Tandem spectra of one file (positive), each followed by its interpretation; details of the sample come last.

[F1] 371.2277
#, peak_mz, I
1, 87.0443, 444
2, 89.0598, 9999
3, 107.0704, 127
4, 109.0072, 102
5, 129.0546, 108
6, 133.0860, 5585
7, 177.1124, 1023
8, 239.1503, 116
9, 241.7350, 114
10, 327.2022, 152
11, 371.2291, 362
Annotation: Ion formula C16H35O9+; adduct and structure open. tR 3.6 min.
Peaks: 371.2291 C16H35O9+ precursor; 177.1124 C8H17O4+; 133.0860 C6H13O3+; 89.0598 C4H9O2+; 87.0443 C4H7O2+

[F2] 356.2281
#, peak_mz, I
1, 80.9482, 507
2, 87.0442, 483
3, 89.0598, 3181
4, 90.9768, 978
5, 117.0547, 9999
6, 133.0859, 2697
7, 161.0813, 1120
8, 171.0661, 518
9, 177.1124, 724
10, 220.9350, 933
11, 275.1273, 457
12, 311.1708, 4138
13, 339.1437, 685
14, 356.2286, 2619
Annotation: C15H34NO8+; most likely C15H30O8 as [M+NH4]+. No structure assigned. tR 3.8 min.
Peaks: 356.2286 C15H34NO8+ precursor; 311.1708 C13H27O8+ (loss of C2H7N); 177.1124 C8H17O4+; 171.0661 C8H11O4+; 161.0813 C7H13O4+; 133.0859 C6H13O3+; 117.0547 C5H9O3+; 89.0598 C4H9O2+; 87.0442 C4H7O2+
Candidates for C15H30O8 [M+NH4]+, with the chance of each: CCOCCOCCOCCOCCOCCOCC(=O)OC, p=0.30; CCOC(=O)CCOCCOCCOCCOCCOCCO, p=0.04; none of these, p=0.66

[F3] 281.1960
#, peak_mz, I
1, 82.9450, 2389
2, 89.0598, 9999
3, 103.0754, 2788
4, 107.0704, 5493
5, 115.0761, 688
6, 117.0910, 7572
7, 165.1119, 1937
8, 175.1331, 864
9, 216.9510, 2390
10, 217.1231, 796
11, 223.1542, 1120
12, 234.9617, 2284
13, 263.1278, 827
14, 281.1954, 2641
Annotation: C13H29O6+; most likely C13H28O6 as [M+H]+. No structure assigned. tR 4.3 min.
Peaks: 281.1954 C13H29O6+ precursor; 223.1542 C10H23O5+ (loss of C3H6O); 175.1331 C9H19O3+; 165.1119 C7H17O4+; 117.0910 C6H13O2+; 115.0761 C6H11O2+; 107.0704 C4H11O3+; 103.0754 C5H11O2+; 89.0598 C4H9O2+
Candidates for C13H28O6 [M+H]+, with the chance of each: CC(CO)OCC(C)OCC(C)OCCOCCO (in silico), p=0.08; CC(O)COC(C)COC(C)COCCOCCO (in silico), p=0.03; none of these, p=0.89

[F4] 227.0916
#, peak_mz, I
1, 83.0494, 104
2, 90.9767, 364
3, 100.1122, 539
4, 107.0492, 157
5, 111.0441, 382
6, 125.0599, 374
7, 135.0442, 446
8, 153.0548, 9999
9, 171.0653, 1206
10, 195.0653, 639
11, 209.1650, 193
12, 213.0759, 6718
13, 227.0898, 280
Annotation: Ion formula C11H15O5+; adduct and structure open. tR 4.3 min.
Peaks: 227.0898 C11H15O5+ precursor; 213.0759 C10H13O5+ (loss of CH2); 195.0653 C10H11O4+ (loss of CH4O); 171.0653 C8H11O4+ (loss of C3H4O); 153.0548 C8H9O3+ (loss of C3H6O2); 135.0442 C8H7O2+ (loss of C3H8O3)

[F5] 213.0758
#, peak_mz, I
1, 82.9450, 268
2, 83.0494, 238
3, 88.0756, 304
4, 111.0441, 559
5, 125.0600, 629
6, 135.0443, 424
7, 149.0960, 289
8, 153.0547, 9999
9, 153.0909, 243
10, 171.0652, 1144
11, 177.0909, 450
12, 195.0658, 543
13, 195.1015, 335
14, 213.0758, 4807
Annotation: Ion formula C10H13O5+; adduct and structure open. tR 4.5 min.
Peaks: 213.0758 C10H13O5+ precursor; 195.0658 C10H11O4+ (loss of H2O); 171.0652 C8H11O4+ (loss of C2H2O); 153.0547 C8H9O3+ (loss of C2H4O2); 135.0443 C8H7O2+ (loss of C2H6O3); 125.0600 C7H9O2+ (loss of C3H4O3); 111.0441 C6H7O2+

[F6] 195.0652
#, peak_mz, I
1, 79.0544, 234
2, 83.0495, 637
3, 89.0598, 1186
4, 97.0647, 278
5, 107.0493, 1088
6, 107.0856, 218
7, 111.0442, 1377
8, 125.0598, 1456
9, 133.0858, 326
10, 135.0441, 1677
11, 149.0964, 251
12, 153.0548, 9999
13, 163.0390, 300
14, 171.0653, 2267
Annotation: Ion formula C10H11O4+; adduct and structure open. tR 4.5 min.
Peaks: 153.0548 C8H9O3+ (loss of C2H2O); 135.0441 C8H7O2+ (loss of C2H4O2); 125.0598 C7H9O2+ (loss of C3H2O2); 111.0442 C6H7O2+ (loss of C4H4O2); 107.0493 C7H7O+ (loss of C3H4O3); 83.0495 C5H7O+

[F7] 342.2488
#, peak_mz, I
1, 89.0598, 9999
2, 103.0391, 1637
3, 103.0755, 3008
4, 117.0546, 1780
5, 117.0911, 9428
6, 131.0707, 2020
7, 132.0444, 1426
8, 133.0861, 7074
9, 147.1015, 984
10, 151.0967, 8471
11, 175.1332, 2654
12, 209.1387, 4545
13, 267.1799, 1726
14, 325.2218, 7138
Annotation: C15H36NO7+; most likely C15H32O7 as [M+NH4]+. No structure assigned. tR 4.6 min.
Peaks: 325.2218 C15H33O7+ (loss of NH3); 267.1799 C12H27O6+ (loss of C3H9NO); 209.1387 C9H21O5+; 175.1332 C9H19O3+; 151.0967 C6H15O4+; 147.1015 C7H15O3+; 133.0861 C6H13O3+; 131.0707 C6H11O3+; 117.0911 C6H13O2+; 117.0546 C5H9O3+; 103.0755 C5H11O2+; 103.0391 C4H7O3+; 89.0598 C4H9O2+
Candidates for C15H32O7 [M+NH4]+, with the chance of each: OCCCOCCCOCCCOCCOCCOCCO (in silico), p=0.06; CC(O)COC(C)COC(C)COCCOCCOCCO (in silico), p=0.04; CC(CO)OCC(C)OCC(C)OCCOCCOCCO (in silico), p=0.04; none of these, p=0.86

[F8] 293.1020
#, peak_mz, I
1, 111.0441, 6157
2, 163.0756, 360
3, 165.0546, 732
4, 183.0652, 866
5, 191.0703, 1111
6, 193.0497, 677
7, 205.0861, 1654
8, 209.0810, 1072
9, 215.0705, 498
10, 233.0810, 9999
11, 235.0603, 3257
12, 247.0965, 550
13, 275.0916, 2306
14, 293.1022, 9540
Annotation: Ion formula C15H17O6+; adduct and structure open. tR 4.7 min.
Peaks: 293.1022 C15H17O6+ precursor; 275.0916 C15H15O5+ (loss of H2O); 247.0965 C14H15O4+ (loss of CH2O2); 235.0603 C12H11O5+ (loss of C3H6O); 233.0810 C13H13O4+ (loss of C2H4O2); 215.0705 C13H11O3+ (loss of C2H6O3); 209.0810 C11H13O4+ (loss of C4H4O2); 205.0861 C12H13O3+ (loss of C3H4O3); 193.0497 C10H9O4+; 191.0703 C11H11O3+; 183.0652 C9H11O4+; 165.0546 C9H9O3+; 111.0441 C6H7O2+

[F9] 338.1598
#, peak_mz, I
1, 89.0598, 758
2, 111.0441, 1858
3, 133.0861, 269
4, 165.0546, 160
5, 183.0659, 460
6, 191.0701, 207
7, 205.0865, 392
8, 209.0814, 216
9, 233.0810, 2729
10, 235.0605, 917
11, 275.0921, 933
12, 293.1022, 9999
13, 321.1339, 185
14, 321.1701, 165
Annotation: Ion formula C17H24NO6+; adduct and structure open. tR 4.7 min.
Peaks: 293.1022 C15H17O6+ (loss of C2H7N); 275.0921 C15H15O5+ (loss of C2H9NO); 235.0605 C12H11O5+; 233.0810 C13H13O4+; 183.0659 C9H11O4+; 111.0441 C6H7O2+; 89.0598 C4H9O2+

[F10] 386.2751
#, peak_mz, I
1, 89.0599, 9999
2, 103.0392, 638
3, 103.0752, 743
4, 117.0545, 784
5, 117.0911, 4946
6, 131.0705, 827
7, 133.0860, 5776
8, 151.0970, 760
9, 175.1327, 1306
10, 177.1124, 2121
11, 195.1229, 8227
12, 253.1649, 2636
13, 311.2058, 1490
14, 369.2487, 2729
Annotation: C17H40NO8+; most likely C17H36O8 as [M+NH4]+. No structure assigned. tR 4.8 min.
Peaks: 369.2487 C17H37O8+ (loss of NH3); 311.2058 C14H31O7+ (loss of C3H9NO); 253.1649 C11H25O6+; 195.1229 C8H19O5+; 177.1124 C8H17O4+; 175.1327 C9H19O3+; 151.0970 C6H15O4+; 133.0860 C6H13O3+; 131.0705 C6H11O3+; 117.0911 C6H13O2+; 117.0545 C5H9O3+; 103.0752 C5H11O2+; 103.0392 C4H7O3+; 89.0599 C4H9O2+
Candidates for C17H36O8 [M+NH4]+, with the chance of each: CC(CO)OCC(C)OCC(C)OCCOCCOCCOCCO (in silico), p=0.16; none of these, p=0.84

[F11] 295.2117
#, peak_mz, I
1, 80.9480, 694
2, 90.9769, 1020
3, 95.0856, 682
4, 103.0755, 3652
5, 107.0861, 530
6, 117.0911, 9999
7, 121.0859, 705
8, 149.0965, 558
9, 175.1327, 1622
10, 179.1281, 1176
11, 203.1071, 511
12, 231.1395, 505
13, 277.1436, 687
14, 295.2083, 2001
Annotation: C14H31O6+; most likely C14H30O6 as [M+H]+. No structure assigned. tR 4.9 min.
Peaks: 295.2083 C14H31O6+ precursor; 179.1281 C8H19O4+; 175.1327 C9H19O3+; 149.0965 C10H13O+; 121.0859 C5H13O3+; 117.0911 C6H13O2+; 107.0861 C8H11+; 103.0755 C5H11O2+; 95.0856 C7H11+

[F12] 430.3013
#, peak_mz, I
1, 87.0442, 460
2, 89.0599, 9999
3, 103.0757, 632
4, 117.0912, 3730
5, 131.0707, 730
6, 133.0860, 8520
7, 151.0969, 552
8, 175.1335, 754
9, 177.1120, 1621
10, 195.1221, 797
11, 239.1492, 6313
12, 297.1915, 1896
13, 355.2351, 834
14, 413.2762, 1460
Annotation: C19H44NO9+; most likely C19H40O9 as [M+NH4]+. No structure assigned. Class: Organooxygen compounds. tR 5.0 min.
Peaks: 297.1915 C13H29O7+; 239.1492 C10H23O6+; 195.1221 C8H19O5+; 177.1120 C8H17O4+; 175.1335 C9H19O3+; 151.0969 C6H15O4+; 133.0860 C6H13O3+; 131.0707 C6H11O3+; 117.0912 C6H13O2+; 103.0757 C5H11O2+; 89.0599 C4H9O2+; 87.0442 C4H7O2+

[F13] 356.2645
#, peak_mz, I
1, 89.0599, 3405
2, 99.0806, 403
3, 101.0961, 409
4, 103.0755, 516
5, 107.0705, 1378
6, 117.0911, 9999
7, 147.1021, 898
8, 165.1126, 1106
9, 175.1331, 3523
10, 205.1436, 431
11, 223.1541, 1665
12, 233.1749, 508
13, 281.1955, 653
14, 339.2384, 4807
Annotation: C16H38NO7+; most likely C16H34O7 as [M+NH4]+. No structure assigned. tR 5.2 min.
Peaks: 339.2384 C16H35O7+ (loss of NH3); 281.1955 C13H29O6+ (loss of C3H9NO); 223.1541 C10H23O5+; 175.1331 C9H19O3+; 165.1126 C7H17O4+; 147.1021 C7H15O3+; 117.0911 C6H13O2+; 107.0705 C4H11O3+; 103.0755 C5H11O2+; 101.0961 C6H13O+; 99.0806 C6H11O+; 89.0599 C4H9O2+
Candidates for C16H34O7 [M+NH4]+, with the chance of each: CC(CO)OCC(C)OCC(C)OCC(C)OCCOCCO (in silico), p=0.14; CC(O)COC(C)COC(C)COC(C)COCCOCCO, p=0.11; OCCCOCCCOCCCOCCCOCCOCCO (in silico), p=0.03; none of these, p=0.72

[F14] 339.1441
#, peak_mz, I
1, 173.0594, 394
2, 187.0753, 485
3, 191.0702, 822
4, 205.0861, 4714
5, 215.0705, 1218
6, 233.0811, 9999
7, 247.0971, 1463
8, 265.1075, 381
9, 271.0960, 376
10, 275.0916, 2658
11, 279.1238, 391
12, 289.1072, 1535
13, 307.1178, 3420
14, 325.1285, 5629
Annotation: C17H23O7+; most likely C17H22O7 as [M+H]+. No structure assigned. tR 5.2 min.
Peaks: 325.1285 C16H21O7+ (loss of CH2); 307.1178 C16H19O6+ (loss of CH4O); 289.1072 C16H17O5+ (loss of CH6O2); 275.0916 C15H15O5+ (loss of C2H8O2); 247.0971 C14H15O4+ (loss of C3H8O3); 233.0811 C13H13O4+; 205.0861 C12H13O3+; 191.0702 C11H11O3+; 187.0753 C12H11O2+

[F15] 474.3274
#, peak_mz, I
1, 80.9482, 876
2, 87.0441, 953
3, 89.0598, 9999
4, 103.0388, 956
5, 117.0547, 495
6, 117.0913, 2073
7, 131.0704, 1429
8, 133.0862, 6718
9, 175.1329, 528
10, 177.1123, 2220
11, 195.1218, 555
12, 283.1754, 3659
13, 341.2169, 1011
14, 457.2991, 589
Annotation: C21H48NO10+; most likely C21H44O10 as [M+NH4]+. No structure assigned. tR 5.3 min.
Peaks: 341.2169 C15H33O8+; 283.1754 C12H27O7+; 177.1123 C8H17O4+; 175.1329 C9H19O3+; 133.0862 C6H13O3+; 131.0704 C6H11O3+; 117.0913 C6H13O2+; 117.0547 C5H9O3+; 103.0388 C4H7O3+; 89.0598 C4H9O2+; 87.0441 C4H7O2+
Candidates for C21H44O10 [M+NH4]+, with the chance of each: CC(CO)OCC(C)OCC(C)OCCOCCOCCOCCOCCOCCO (in silico), p=0.15; CC(O)COC(C)COC(C)COCCOCCOCCOCCOCCOCCO (in silico), p=0.04; none of these, p=0.81

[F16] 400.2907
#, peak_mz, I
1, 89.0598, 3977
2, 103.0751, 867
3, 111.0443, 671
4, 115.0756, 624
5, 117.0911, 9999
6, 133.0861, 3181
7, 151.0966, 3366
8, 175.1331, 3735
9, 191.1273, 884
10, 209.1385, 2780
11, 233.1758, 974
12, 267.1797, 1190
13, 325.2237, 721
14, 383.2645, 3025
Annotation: C18H42NO8+; most likely C18H38O8 as [M+NH4]+. No structure assigned. Class: Organooxygen compounds. tR 5.4 min.
Peaks: 383.2645 C18H39O8+ (loss of NH3); 267.1797 C12H27O6+; 209.1385 C9H21O5+; 191.1273 C9H19O4+; 175.1331 C9H19O3+; 151.0966 C6H15O4+; 133.0861 C6H13O3+; 117.0911 C6H13O2+; 115.0756 C6H11O2+; 111.0443 C6H7O2+; 103.0751 C5H11O2+; 89.0598 C4H9O2+
Candidates for C18H38O8 [M+NH4]+, with the chance of each: CC(CO)OCC(C)OCC(C)OCC(C)OCCOCCOCCO (in silico), p=0.06; OCCCOCCCOCCCOCCCOCCOCCOCCO (in silico), p=0.04; none of these, p=0.90

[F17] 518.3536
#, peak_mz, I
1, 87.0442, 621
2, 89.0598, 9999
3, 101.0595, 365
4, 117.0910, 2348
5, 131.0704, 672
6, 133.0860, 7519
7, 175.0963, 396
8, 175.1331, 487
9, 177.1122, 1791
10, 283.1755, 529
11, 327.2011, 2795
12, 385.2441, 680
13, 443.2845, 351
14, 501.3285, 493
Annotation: C23H52NO11+; most likely C23H48O11 as [M+NH4]+. No structure assigned. Class: Organooxygen compounds. tR 5.4 min.
Peaks: 501.3285 C23H49O11+ (loss of NH3); 385.2441 C17H37O9+; 327.2011 C14H31O8+; 283.1755 C12H27O7+; 177.1122 C8H17O4+; 175.1331 C9H19O3+; 133.0860 C6H13O3+; 131.0704 C6H11O3+; 117.0910 C6H13O2+; 89.0598 C4H9O2+; 87.0442 C4H7O2+
Candidates for C23H48O11 [M+NH4]+, with the chance of each: CC(CO)OCC(C)OCC(C)OCCOCCOCCOCCOCCOCCOCCO (in silico), p=0.16; none of these, p=0.84

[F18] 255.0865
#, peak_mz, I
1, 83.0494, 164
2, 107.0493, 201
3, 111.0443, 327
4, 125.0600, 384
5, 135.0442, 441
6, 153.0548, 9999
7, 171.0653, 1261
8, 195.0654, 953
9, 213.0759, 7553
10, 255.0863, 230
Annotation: C12H15O6+; most likely C12H14O6 as [M+H]+. No structure assigned. tR 5.4 min.
Peaks: 255.0863 C12H15O6+ precursor; 213.0759 C10H13O5+ (loss of C2H2O); 195.0654 C10H11O4+ (loss of C2H4O2); 171.0653 C8H11O4+ (loss of C4H4O2); 153.0548 C8H9O3+; 135.0442 C8H7O2+

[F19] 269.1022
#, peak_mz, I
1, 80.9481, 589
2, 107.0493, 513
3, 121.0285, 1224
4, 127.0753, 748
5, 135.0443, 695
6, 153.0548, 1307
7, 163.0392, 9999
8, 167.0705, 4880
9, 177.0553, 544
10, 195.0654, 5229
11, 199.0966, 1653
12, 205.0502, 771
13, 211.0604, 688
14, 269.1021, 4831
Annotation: Ion formula C13H17O6+; adduct and structure open. tR 5.5 min.
Peaks: 269.1021 C13H17O6+ precursor; 211.0604 C10H11O5+ (loss of C3H6O); 205.0502 C11H9O4+ (loss of C2H8O2); 199.0966 C10H15O4+ (loss of C3H2O2); 195.0654 C10H11O4+ (loss of C3H6O2); 177.0553 C10H9O3+ (loss of C3H8O3); 167.0705 C9H11O3+; 163.0392 C9H7O3+; 153.0548 C8H9O3+; 135.0443 C8H7O2+; 127.0753 C7H11O2+; 121.0285 C7H5O2+; 107.0493 C7H7O+

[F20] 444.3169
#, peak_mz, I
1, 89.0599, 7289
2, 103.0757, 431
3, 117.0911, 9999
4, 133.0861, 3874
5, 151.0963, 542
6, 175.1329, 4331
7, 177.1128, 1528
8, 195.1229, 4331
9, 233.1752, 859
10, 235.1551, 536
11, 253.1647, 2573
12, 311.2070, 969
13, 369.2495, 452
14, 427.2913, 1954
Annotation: C20H46NO9+; most likely C20H42O9 as [M+NH4]+. No structure assigned. tR 5.5 min.
Peaks: 427.2913 C20H43O9+ (loss of NH3); 369.2495 C17H37O8+ (loss of C3H9NO); 311.2070 C14H31O7+; 253.1647 C11H25O6+; 235.1551 C11H23O5+; 233.1752 C12H25O4+; 195.1229 C8H19O5+; 177.1128 C8H17O4+; 175.1329 C9H19O3+; 151.0963 C6H15O4+; 133.0861 C6H13O3+; 117.0911 C6H13O2+; 103.0757 C5H11O2+; 89.0599 C4H9O2+
Candidates for C20H42O9 [M+NH4]+, with the chance of each: CC(CO)OCC(C)OCC(C)OCC(C)OCCOCCOCCOCCO (in silico), p=0.15; CC(O)COC(C)COC(C)COC(C)COCCOCCOCCOCCO (in silico), p=0.04; none of these, p=0.81

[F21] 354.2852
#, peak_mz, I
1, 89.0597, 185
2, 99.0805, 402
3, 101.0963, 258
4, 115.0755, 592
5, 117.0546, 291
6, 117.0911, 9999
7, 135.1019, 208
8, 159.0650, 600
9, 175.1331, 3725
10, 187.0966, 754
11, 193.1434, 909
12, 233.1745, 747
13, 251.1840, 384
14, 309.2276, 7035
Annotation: C17H40NO6+; most likely C17H36O6 as [M+NH4]+. No structure assigned. tR 5.6 min.
Peaks: 309.2276 C15H33O6+ (loss of C2H7N); 193.1434 C9H21O4+; 187.0966 C9H15O4+; 175.1331 C9H19O3+; 159.0650 C7H11O4+; 117.0911 C6H13O2+; 115.0755 C6H11O2+; 99.0805 C6H11O+
Candidates for C17H36O6 [M+NH4]+, with the chance of each: CCOCC(C)OCC(C)OCC(C)OCC(C)OCC(C)O, p=0.43; CCOC(C)COC(C)COC(C)COC(C)COC(C)CO, p=0.11; CCOCCCOCCCOCCCOCCCOCCCO (in silico), p=0.03; none of these, p=0.43

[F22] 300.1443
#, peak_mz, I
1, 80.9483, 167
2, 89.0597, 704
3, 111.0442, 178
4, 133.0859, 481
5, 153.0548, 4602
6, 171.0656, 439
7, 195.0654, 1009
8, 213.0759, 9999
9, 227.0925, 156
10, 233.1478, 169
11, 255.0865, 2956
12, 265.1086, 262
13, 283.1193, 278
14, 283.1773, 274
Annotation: Ion formula C14H22NO6+; adduct and structure open. tR 5.6 min.
Peaks: 255.0865 C12H15O6+ (loss of C2H7N); 213.0759 C10H13O5+ (loss of C4H9NO); 195.0654 C10H11O4+; 171.0656 C8H11O4+; 153.0548 C8H9O3+; 133.0859 C6H13O3+; 89.0597 C4H9O2+

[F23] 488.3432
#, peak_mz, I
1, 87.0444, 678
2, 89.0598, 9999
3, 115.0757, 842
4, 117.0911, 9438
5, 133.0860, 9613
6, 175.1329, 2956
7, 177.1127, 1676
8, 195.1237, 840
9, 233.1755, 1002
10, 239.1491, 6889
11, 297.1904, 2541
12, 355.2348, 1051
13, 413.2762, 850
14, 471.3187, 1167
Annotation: C22H50NO10+; most likely C22H46O10 as [M+NH4]+. No structure assigned. tR 5.7 min.
Peaks: 355.2348 C19H33NO5+•; 297.1904 C13H29O7+; 239.1491 C10H23O6+; 233.1755 C12H25O4+; 195.1237 C8H19O5+; 177.1127 C8H17O4+; 175.1329 C9H19O3+; 133.0860 C6H13O3+; 117.0911 C6H13O2+; 115.0757 C6H11O2+; 89.0598 C4H9O2+; 87.0444 C4H7O2+
Candidates for C22H46O10 [M+NH4]+, with the chance of each: CC(CO)OCC(C)OCC(C)OCC(C)OCCOCCOCCOCCOCCO (in silico), p=0.16; CC(O)COC(C)COC(C)COC(C)COCCOCCOCCOCCOCCO (in silico), p=0.03; none of these, p=0.81

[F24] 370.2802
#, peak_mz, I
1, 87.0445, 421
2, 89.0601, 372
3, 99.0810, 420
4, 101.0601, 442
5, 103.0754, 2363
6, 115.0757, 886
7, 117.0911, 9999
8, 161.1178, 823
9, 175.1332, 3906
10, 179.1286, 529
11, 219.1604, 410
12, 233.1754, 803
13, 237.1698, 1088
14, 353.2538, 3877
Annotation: C17H40NO7+; most likely C17H36O7 as [M+NH4]+. No structure assigned. tR 5.8 min.
Peaks: 353.2538 C17H37O7+ (loss of NH3); 237.1698 C11H25O5+; 179.1286 C8H19O4+; 175.1332 C9H19O3+; 161.1178 C8H17O3+; 117.0911 C6H13O2+; 115.0757 C6H11O2+; 103.0754 C5H11O2+; 101.0601 C5H9O2+; 99.0810 C6H11O+; 87.0445 C4H7O2+

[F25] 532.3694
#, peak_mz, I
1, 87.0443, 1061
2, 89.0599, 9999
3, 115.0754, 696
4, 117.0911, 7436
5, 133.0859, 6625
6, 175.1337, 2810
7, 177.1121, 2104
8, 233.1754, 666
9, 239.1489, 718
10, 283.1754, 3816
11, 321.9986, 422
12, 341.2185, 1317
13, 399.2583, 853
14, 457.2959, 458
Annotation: C24H54NO11+; most likely C24H50O11 as [M+NH4]+. No structure assigned. Class: Organooxygen compounds. tR 5.9 min.
Peaks: 399.2583 C18H39O9+; 283.1754 C12H27O7+; 239.1489 C10H23O6+; 233.1754 C12H25O4+; 177.1121 C8H17O4+; 175.1337 C9H19O3+; 133.0859 C6H13O3+; 117.0911 C6H13O2+; 115.0754 C6H11O2+; 89.0599 C4H9O2+; 87.0443 C4H7O2+
Candidates for C24H50O11 [M+NH4]+, with the chance of each: CC(CO)OCC(C)OCC(C)OCC(C)OCCOCCOCCOCCOCCOCCO (in silico), p=0.08; CCCCOCCOCCOCCOCCOCCOCCOCCOCCOCCOCCO, p=0.08; CCC(C)OCCOCCOCCOCCOCCOCCOCCOCCOCCOCCO, p=0.04; none of these, p=0.80

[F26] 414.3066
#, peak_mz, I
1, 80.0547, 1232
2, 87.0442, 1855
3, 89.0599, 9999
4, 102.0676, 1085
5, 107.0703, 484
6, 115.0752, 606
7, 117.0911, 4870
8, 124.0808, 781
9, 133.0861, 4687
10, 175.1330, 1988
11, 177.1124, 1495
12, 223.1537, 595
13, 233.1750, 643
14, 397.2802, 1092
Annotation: C19H44NO8+; most likely C19H40O8 as [M+NH4]+. No structure assigned. tR 6.0 min.
Peaks: 397.2802 C19H41O8+ (loss of NH3); 223.1537 C10H23O5+; 177.1124 C8H17O4+; 175.1330 C9H19O3+; 133.0861 C6H13O3+; 117.0911 C6H13O2+; 115.0752 C6H11O2+; 107.0703 C4H11O3+; 89.0599 C4H9O2+; 87.0442 C4H7O2+
Candidates for C19H40O8 [M+NH4]+, with the chance of each: CC(CO)OCC(C)OCC(C)OCC(C)OCC(C)OCCOCCO (in silico), p=0.12; COCC(O)COC(C)COC(C)COC(C)COC(C)COC(C)CO, p=0.05; OCCCOCCCOCCCOCCCOCCCOCCOCCO (in silico), p=0.03; none of these, p=0.80

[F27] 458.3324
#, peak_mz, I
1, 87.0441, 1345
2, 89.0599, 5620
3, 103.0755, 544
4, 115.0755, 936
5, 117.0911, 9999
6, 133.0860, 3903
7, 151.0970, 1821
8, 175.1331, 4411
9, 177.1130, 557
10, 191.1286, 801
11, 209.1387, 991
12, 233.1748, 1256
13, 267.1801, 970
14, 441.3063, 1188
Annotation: C21H48NO9+; most likely C21H44O9 as [M+NH4]+. No structure assigned. tR 6.1 min.
Peaks: 441.3063 C21H45O9+ (loss of NH3); 267.1801 C12H27O6+; 233.1748 C12H25O4+; 209.1387 C9H21O5+; 191.1286 C9H19O4+; 177.1130 C8H17O4+; 175.1331 C9H19O3+; 151.0970 C6H15O4+; 133.0860 C6H13O3+; 117.0911 C6H13O2+; 115.0755 C6H11O2+; 103.0755 C5H11O2+; 89.0599 C4H9O2+; 87.0441 C4H7O2+

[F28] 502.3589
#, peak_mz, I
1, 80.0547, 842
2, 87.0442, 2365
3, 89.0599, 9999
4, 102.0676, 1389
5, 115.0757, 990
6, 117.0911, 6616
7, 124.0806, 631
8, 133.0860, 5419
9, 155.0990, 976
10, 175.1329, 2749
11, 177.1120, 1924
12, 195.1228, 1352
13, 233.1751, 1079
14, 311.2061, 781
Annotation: C23H52NO10+; most likely C23H48O10 as [M+NH4]+. No structure assigned. tR 6.2 min.
Peaks: 311.2061 C14H31O7+; 233.1751 C12H25O4+; 195.1228 C8H19O5+; 177.1120 C8H17O4+; 175.1329 C9H19O3+; 133.0860 C6H13O3+; 117.0911 C6H13O2+; 115.0757 C6H11O2+; 89.0599 C4H9O2+; 87.0442 C4H7O2+
Candidates for C23H48O10 [M+NH4]+, with the chance of each: CC(CO)OCC(C)OCC(C)OCC(C)OCC(C)OCCOCCOCCOCCO (in silico), p=0.13; none of these, p=0.87

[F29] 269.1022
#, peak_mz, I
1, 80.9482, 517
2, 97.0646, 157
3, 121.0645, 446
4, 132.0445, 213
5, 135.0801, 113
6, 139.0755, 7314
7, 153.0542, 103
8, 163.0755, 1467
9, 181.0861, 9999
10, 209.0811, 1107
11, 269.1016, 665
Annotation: C13H17O6+; most likely C13H16O6 as [M+H]+. No structure assigned. tR 6.3 min.
Peaks: 269.1016 C13H17O6+ precursor; 209.0811 C11H13O4+ (loss of C2H4O2); 181.0861 C10H13O3+ (loss of C3H4O3); 163.0755 C10H11O2+; 139.0755 C8H11O2+; 121.0645 C8H9O+

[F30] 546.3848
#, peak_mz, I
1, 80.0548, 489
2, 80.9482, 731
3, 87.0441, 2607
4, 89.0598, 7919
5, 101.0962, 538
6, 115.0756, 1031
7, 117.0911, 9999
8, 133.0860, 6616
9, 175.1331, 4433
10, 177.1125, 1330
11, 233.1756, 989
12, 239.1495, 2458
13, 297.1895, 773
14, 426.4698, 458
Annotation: C25H56NO11+; most likely C25H52O11 as [M+NH4]+. No structure assigned. tR 6.4 min.
Peaks: 239.1495 C10H23O6+; 233.1756 C12H25O4+; 177.1125 C8H17O4+; 175.1331 C9H19O3+; 133.0860 C6H13O3+; 117.0911 C6H13O2+; 115.0756 C6H11O2+; 101.0962 C6H13O+; 89.0598 C4H9O2+; 87.0441 C4H7O2+

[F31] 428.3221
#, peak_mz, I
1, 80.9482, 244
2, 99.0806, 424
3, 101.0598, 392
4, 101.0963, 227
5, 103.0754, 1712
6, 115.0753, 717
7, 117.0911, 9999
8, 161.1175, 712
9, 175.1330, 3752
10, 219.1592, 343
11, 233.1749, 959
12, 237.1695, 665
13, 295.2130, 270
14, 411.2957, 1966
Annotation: C20H46NO8+; most likely C20H42O8 as [M+NH4]+. No structure assigned. tR 6.5 min.
Peaks: 411.2957 C20H43O8+ (loss of NH3); 237.1695 C11H25O5+; 233.1749 C12H25O4+; 175.1330 C9H19O3+; 161.1175 C8H17O3+; 117.0911 C6H13O2+; 115.0753 C6H11O2+; 103.0754 C5H11O2+; 99.0806 C6H11O+

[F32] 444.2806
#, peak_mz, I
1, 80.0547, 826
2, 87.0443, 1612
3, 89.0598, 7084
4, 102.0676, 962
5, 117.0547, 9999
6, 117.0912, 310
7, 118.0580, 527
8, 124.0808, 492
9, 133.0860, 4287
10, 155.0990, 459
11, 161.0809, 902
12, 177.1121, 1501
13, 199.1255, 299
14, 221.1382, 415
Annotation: C19H42NO10+; most likely C19H38O10 as [M+NH4]+. No structure assigned. tR 6.5 min.
Peaks: 221.1382 C10H21O5+; 177.1121 C8H17O4+; 161.0809 C7H13O4+; 133.0860 C6H13O3+; 117.0547 C5H9O3+; 89.0598 C4H9O2+; 87.0443 C4H7O2+
Candidates for C19H38O10 [M+NH4]+, with the chance of each: CCOC(=O)CCOCCOCCOCCOCCOCCOCCOCCO, p=0.30; CCOCCOCCOCCOCCOCCOCCOCCOCC(=O)OC, p=0.22; none of these, p=0.48

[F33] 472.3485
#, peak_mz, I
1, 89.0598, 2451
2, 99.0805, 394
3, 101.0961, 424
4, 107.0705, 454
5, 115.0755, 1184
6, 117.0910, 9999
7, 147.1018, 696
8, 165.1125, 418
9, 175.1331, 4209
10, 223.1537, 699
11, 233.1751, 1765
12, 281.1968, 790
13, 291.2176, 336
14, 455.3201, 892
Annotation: C22H50NO9+; most likely C22H46O9 as [M+NH4]+. No structure assigned. Class: Organooxygen compounds. tR 6.7 min.
Peaks: 281.1968 C13H29O6+; 233.1751 C12H25O4+; 223.1537 C10H23O5+; 175.1331 C9H19O3+; 165.1125 C7H17O4+; 147.1018 C7H15O3+; 117.0910 C6H13O2+; 115.0755 C6H11O2+; 107.0705 C4H11O3+; 101.0961 C6H13O+; 89.0598 C4H9O2+
Candidates for C22H46O9 [M+NH4]+, with the chance of each: CC(CO)OCC(C)OCC(C)OCC(C)OCC(C)OCC(C)OCCOCCO (in silico), p=0.09; COCC(O)COC(C)COC(C)COC(C)COC(C)COC(C)COC(C)CO, p=0.04; none of these, p=0.87

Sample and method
Source given for the study: environmental samples
MS platform: Q Exactive
Study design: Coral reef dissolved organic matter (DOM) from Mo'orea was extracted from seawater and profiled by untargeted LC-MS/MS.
Method: Q Exactive LC-MS/MS, PPL extract
Setting: coral reef, Mo'orea
Material: seawater DOM (PPL extract)
Data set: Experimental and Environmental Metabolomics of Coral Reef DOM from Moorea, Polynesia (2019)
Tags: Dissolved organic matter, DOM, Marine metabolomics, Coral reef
